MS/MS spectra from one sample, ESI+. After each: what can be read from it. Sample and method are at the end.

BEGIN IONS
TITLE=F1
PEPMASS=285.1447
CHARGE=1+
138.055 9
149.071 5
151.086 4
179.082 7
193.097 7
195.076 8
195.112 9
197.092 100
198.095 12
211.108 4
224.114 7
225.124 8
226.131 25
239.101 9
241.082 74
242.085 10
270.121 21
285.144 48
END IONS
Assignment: [M+H]+ of C13H20N2O5. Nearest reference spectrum Palythene, CC=CNC1=C(OC)C(=NCC(=O)O)CC(O)(CO)C1; the fit is partial, so an isomer is as likely. Ambiguous: CCC=NC1=C(OC)C(=NCC(=O)O)CC(O)(CO)C1 fits too. tR 0.5 min.
Assigned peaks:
  138.055: C7H8NO2+
  179.082: C9H11N2O2+
  197.092: C9H13N2O3+
  226.131: C11H18N2O3+•
  241.082: C10H13N2O5+
  270.121: C12H18N2O5+•
  285.144: C13H21N2O5+ precursor

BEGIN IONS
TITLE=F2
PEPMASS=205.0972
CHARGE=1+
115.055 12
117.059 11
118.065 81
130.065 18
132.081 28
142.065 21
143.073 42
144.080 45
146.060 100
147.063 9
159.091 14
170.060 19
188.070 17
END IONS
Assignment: Neutral formula C11H12N2O2 ([M+H]+); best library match Tryptophan, SMILES NC(Cc1c[nH]c2ccccc12)C(=O)O. tR 0.9 min.
Assigned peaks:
  115.055: C9H7+
  118.065: C8H8N+ from *c1c[nH]c2ccccc12
  130.065: C9H8N+ indolylmethyl (quinolinium)
  132.081: C9H10N+ from *Cc1c[nH]c2ccccc12
  142.065: C10H8N+
  143.073: C10H9N+•
  144.080: C10H10N+
  146.060: C9H8NO+
  159.091: C10H11N2+ tryptophan immonium
  170.060: C11H8NO+
  188.070: C11H10NO2+

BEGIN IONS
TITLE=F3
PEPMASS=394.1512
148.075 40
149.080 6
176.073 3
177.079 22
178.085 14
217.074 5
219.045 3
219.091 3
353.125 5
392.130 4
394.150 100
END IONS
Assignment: Unassigned. tR 3.5 min.

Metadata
Source given for the study: food metagenome
MS platform: maXis
Method: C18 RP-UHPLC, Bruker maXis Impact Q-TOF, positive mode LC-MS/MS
Material: food and beverage
Extract: ethanol
Title: Global Foodomics dataset 3500
Tags: food
